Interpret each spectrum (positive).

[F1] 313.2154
225.162/23,211.148/100 (C16H19+)
199.144/24,199.112/43 (C14H15O+)
190.924/39,182.108/24
181.097/50,171.113/27
168.093/35 (C13H12+•),159.079/22 (C11H11O+)
156.090/40,142.077/23
131.086/29 (C10H11+),129.069/27 (C10H9+)
125.946/27,121.101/28 (C9H13+)
117.068/27,105.070/63 (C8H9+)
95.087/31,81.071/55
59.049/36 (C3H7O+),57.070/45 (C4H9+)
ID: Ion formula C21H29O2+; adduct and structure open. Estimated probability 0.97. Retention time: 5.2 min.

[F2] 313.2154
298.188/14,271.167/8
269.189/8 (C19H25O+),268.212/10
267.212/33,251.181/17 (C19H23+)
233.073/15,225.164/21 (C17H21+)
219.170/8,211.147/13
189.136/10,187.149/10 (C14H19+)
187.111/100 (C13H15O+),169.099/10
160.082/10,147.115/11
147.081/12 (C10H11O+),115.074/7
113.058/15,107.086/12 (C8H11+)
106.085/11,57.070/9 (C4H9+)
ID: Ion formula C21H29O2+; adduct and structure open. Estimated probability 0.96. Retention time: 5.5 min.

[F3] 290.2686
262.099/8,208.070/10
161.094/7,157.098/5
154.078/5,144.069/6
121.064/7,118.085/6
97.066/11,88.076/100 (C4H10NO+)
71.086/17 (C5H11+),69.070/12 (C5H9+)
69.009/10,67.055/10 (C5H7+)
58.065/8 (C3H8N+),57.070/9 (C4H9+)
56.057/25,56.050/29 (C3H6N+)
55.055/12 (C4H7+)
ID: Ion formula C16H36NO3+; adduct and structure open. Likely class: Organonitrogen compounds. Estimated probability 0.97. Retention time: 5.5 min.
Chance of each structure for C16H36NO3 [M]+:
dodecyl-hydroxy-bis(2-hydroxyethyl)azanium, CCCCCCCCCCCC[N+](O)(CCO)CCO 30%
not listed 70%

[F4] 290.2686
261.099/14,260.070/6
225.064/13,89.079/26
88.075/99 (C4H10NO+),84.069/9
74.060/27 (C3H8NO+),71.086/11 (C5H11+)
57.070/100 (C4H9+),56.049/14 (C3H6N+)
ID: Ion formula C16H36NO3+; adduct and structure open. Estimated probability 0.97. Retention time: 5.7 min.
Chance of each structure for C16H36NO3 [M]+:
dodecyl-hydroxy-bis(2-hydroxyethyl)azanium, CCCCCCCCCCCC[N+](O)(CCO)CCO 30%
not listed 70%

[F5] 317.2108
237.089/34,200.023/26
195.117/28,173.140/2
173.102/23,155.086/5
145.100/31 (C11H13+),142.077/10 (C11H10+•)
137.097/41 (C9H13O+),128.872/12
120.881/47,119.084/22
117.072/6,110.070/35
105.070/42 (C8H9+),103.057/19
95.085/25 (C7H11+),93.070/27 (C7H9+)
91.053/100 (C7H7+),84.055/28
71.051/34,55.055/80 (C4H7+)
ID: Ion formula C20H29O3+; adduct and structure open. Estimated probability 0.97. Retention time: 5.8 min.
Chance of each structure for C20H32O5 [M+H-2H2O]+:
PGI2, CCCCCC(O)C=CC1C(O)CC2OC(=CCCCC(=O)O)CC21 17%
Prostaglandin H2, CCCCCC(O)C=CC1C2CC(OO2)C1CC=CCCCC(=O)O 4%
not listed 79%

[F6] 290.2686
236.102/4,207.877/7
178.097/15,88.075/100 (C4H10NO+)
83.049/5 (C5H7O+),74.059/8
59.068/6,58.065/14 (C3H8N+)
57.070/8 (C4H9+),56.050/24 (C3H6N+)
ID: Ion formula C16H36NO3+; adduct and structure open. Estimated probability 1.00. Retention time: 6.1 min.

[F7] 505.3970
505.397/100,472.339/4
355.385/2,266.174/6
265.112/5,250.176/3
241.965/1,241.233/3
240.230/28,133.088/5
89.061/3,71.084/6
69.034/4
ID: Unassigned. Retention time: 6.6 min.

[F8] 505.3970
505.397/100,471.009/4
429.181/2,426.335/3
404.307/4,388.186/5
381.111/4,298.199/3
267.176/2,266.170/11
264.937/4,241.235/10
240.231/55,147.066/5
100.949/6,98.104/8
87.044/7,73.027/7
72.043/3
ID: Not annotated. Retention time: 6.6 min.

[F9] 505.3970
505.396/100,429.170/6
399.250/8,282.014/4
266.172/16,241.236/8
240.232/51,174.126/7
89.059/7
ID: Unassigned. Retention time: 6.7 min.

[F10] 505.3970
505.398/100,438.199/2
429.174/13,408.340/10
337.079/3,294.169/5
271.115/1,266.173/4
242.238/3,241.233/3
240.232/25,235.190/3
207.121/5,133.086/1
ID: Unassigned. Retention time: 6.7 min.

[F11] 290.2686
275.118/9,242.247/12 (C15H32NO+)
194.085/4,170.073/22
126.875/8,118.085/12 (C5H12NO2+)
89.078/4,88.076/100 (C4H10NO+)
74.060/17 (C3H8NO+),71.085/23 (C5H11+)
57.070/24 (C4H9+),56.049/27 (C3H6N+)
ID: Ion formula C16H36NO3+; adduct and structure open. Estimated probability 0.97. Retention time: 6.9 min.
Chance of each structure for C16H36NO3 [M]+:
dodecyl-hydroxy-bis(2-hydroxyethyl)azanium, CCCCCCCCCCCC[N+](O)(CCO)CCO 30%
not listed 70%

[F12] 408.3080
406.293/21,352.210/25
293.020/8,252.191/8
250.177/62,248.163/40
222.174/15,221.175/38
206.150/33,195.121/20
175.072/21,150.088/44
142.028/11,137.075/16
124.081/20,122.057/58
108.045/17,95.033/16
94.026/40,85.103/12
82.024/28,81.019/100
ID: Unknown. Retention time: 7.0 min.

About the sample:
Species: Tunicata
Instrument: 6545 Q-TOF LC/MS
Preparation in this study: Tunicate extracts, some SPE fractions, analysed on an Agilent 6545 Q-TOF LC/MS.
Material: tunicate
Method: Agilent 6545 Q-TOF LC/MS
Title: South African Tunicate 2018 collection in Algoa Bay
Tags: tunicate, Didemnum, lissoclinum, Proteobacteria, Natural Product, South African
